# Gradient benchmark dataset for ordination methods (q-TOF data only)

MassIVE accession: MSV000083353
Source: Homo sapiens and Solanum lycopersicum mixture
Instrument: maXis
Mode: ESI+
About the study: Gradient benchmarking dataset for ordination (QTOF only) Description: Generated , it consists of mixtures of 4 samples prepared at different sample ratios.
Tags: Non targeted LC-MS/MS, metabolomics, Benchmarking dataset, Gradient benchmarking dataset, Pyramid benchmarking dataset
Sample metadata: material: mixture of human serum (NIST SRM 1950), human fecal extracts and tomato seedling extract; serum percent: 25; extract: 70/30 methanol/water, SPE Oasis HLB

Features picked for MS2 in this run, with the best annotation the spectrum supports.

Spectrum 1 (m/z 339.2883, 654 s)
77.0382   12 [C6H5+] / 81.0721   15 / 91.0547   37 [C7H7+] / 93.0694   80 [C7H9+] / 94.0734   14 / 95.0848   47 [C7H11+] / 97.0647   21 [C6H9O+] / 97.0996   19 / 105.0698   28 [C8H9+] / 107.0856   100 [C8H11+] / 108.0885   16 / 109.1018   67 [C8H13+] / 121.1004   77 [C9H13+] / 123.1164   20 [C9H15+] / 131.0014   16 / 133.1022   16 / 135.1165   73 [C10H15+] / 136.1183   13 / 140.9849   36 / 143.0008   33 / 145.0121   11 / 149.1314   30 [C11H17+] / 157.0179   17 / 167.0082   14 / 169.0178   13 / 170.9958   14 / 174.9883   25 / 184.9920   14 / 185.0201   11 / 189.0060   33 / 191.0399   14 / 201.0058   11 / 265.2564   11 / 319.1982   17 / 337.2049   23 / 339.2880   43 [C21H39O3+ (precursor)]
-> The ion is C21H39O3+. Confidence 0.99.

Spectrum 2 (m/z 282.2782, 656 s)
81.0677   11 / 91.0549   44 [C7H7+] / 93.0705   48 [C7H9+] / 94.0730   12 / 95.0857   100 [C7H11+] / 97.0647   28 [C6H9O+] / 97.1000   19 [C7H13+] / 100.0730   13 / 105.0693   59 [C8H9+] / 107.0850   50 [C8H11+] / 109.1006   79 [C8H13+] / 111.0822   14 / 111.1144   14 / 119.0841   63 / 121.1015   53 [C9H13+] / 123.0785   10 / 123.1158   28 [C9H15+] / 124.1183   15 / 133.1003   76 [C10H13+] / 135.1179   37 / 137.0938   14 / 137.1321   17 [C10H17+] / 139.1106   10 [C9H15O+] / 147.1165   53 [C11H15+] / 149.1313   32 [C11H17+] / 153.1266   11 [C10H17O+] / 161.1325   33 / 163.1458   25 / 175.1475   20 / 181.1582   11 [C12H21O+] / 189.1639   23 / 219.2098   15 [C16H27+ loss of C2H9NO] / 240.2695   17 / 245.2269   25 / 247.2362   12 / 282.2789   14 [C18H36NO+ (precursor)]
-> The ion is C18H36NO+. Confidence 0.95.

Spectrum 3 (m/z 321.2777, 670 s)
81.0326   7 [C5H5O+] / 81.0701   11 [C6H9+] / 91.0536   29 [C7H7+] / 93.0697   36 [C7H9+] / 95.0507   25 / 95.0856   100 [C7H11+] / 96.0927   7 / 97.1032   11 / 105.0684   44 / 107.0860   31 [C8H11+] / 109.1009   64 [C8H13+] / 110.1036   9 / 113.0593   32 [C6H9O2+] / 117.0667   14 / 119.0854   35 [C9H11+] / 121.0652   11 [C8H9O+] / 121.1005   43 [C9H13+] / 123.0793   11 [C8H11O+] / 123.1158   12 [C9H15+] / 131.0844   35 [C10H11+] / 133.0997   36 / 135.0811   9 [C9H11O+] / 135.1161   25 [C10H15+] / 137.0939   8 / 137.1322   9 [C10H17+] / 145.1013   32 [C11H13+] / 147.1154   25 / 149.0933   10 / 159.1180   12 / 161.1310   13 / 163.1476   7 [C12H19+] / 173.1342   12 / 175.1454   10 / 187.1410   8 / 191.1742   9 / 321.2780   13 [C21H37O2+ (precursor)]
-> The ion is C21H37O2+. Confidence 1.00.

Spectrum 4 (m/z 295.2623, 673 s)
79.0532   7 [C6H7+] / 81.0659   6 / 91.0536   18 [C7H7+] / 93.0693   33 [C7H9+] / 95.0487   63 [C6H7O+] / 95.0855   23 [C7H11+] / 97.0646   13 [C6H9O+] / 97.1007   9 [C7H13+] / 105.0718   10 / 107.0851   37 [C8H11+] / 109.0661   6 / 109.0990   24 / 111.0805   11 [C7H11O+] / 111.1186   5 / 113.0592   100 [C6H9O2+] / 113.0951   3 / 114.0642   8 / 115.0715   5 / 117.0734   4 / 119.0854   8 [C9H11+] / 121.0996   43 / 123.0780   4 / 123.1174   5 [C9H15+] / 125.0974   9 / 133.0985   9 / 134.1050   4 / 135.1166   47 [C10H15+] / 139.1116   6 [C9H15O+] / 147.1137   4 / 149.1332   15 / 151.1476   4 [C11H19+] / 163.1518   11 / 195.1708   8 / 223.2035   4 / 247.2406   11 [C18H31+ loss of CH4O2] / 265.2542   4
-> The ion is C19H35O2+. Confidence 1.00.

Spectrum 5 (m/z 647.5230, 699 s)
184.0701   6 / 265.1040   2 / 335.2555   100 [C19H36NaO3+] / 336.2602   24
-> The ion is C38H72NaO6+. Confidence 0.94.

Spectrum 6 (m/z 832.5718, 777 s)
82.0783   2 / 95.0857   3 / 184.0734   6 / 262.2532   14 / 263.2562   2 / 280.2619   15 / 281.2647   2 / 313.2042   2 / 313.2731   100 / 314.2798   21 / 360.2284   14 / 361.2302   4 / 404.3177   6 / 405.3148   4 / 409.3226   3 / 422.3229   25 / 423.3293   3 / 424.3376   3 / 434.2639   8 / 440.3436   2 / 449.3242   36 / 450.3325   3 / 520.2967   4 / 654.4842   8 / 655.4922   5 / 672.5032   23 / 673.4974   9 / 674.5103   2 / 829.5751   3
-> No confident match or formula.

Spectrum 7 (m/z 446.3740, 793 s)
136.0868   4 / 137.0955   3 / 149.0966   3 / 163.1096   3 / 164.0826   28 [C10H12O2+•] / 165.0903   100 [C10H13O2+] / 166.0942   13 / 175.1115   3 / 177.0883   7 / 189.0903   4 / 191.1050   5 / 203.1062   6 [C13H15O2+] / 205.1220   18 [C13H17O2+] / 206.1268   3 / 219.1368   3 / 428.3641   36 [C27H46N3O+ loss of H2O] / 429.3687   10 / 430.3663   2
-> Level 4: C27H47N3O2 | [M+H]+.

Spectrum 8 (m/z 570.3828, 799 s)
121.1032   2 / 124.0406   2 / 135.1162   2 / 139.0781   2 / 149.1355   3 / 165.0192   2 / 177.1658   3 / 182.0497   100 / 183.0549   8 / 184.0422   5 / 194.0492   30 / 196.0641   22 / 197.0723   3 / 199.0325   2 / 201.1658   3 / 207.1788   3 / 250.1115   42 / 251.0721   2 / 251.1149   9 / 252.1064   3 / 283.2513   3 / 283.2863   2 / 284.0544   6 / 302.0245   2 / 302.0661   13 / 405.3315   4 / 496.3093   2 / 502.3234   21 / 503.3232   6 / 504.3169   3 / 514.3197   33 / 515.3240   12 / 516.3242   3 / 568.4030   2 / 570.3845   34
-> Unassigned.

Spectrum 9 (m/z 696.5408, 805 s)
97.1012   3 / 121.1013   3 / 133.1018   5 / 175.1252   3 / 185.1290   3 / 199.0255   3 / 219.2094   4 [C16H27+] / 233.2257   8 [C17H29+] / 245.2322   7 / 250.2517   12 [C17H32N+] / 262.2513   100 [C18H32N+] / 263.2577   18 / 272.2681   4 / 280.2616   11 [C18H34NO+] / 313.2875   3 / 314.2609   4 / 326.2972   4 / 327.3116   4 / 416.2122   5 / 426.2138   3 / 504.4684   3 / 516.4755   13 [C34H62NO2+] / 518.4948   4 / 522.5226   21 [C34H68NO2+] / 523.5186   7 / 534.4787   3 / 552.5278   18 / 553.4885   3 / 553.5510   10 / 622.0248   15 / 623.0311   4 / 652.0620   3 / 694.4496   4 / 694.5066   4 / 694.5469   4 / 696.5327   5 [C40H74NO8+ (precursor)]
-> Likely formula C40H73NO8 ([M+H]+, ion C40H74NO8+). Likely class: Sphingolipids. Confidence 0.93.

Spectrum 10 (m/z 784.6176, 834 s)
184.0726   100 [C5H15NO4P+] / 185.0755   7 / 339.2696   3 / 357.2779   38 [C24H37O2+] / 358.2805   10
-> The ion is best explained as C45H87NO7P+.
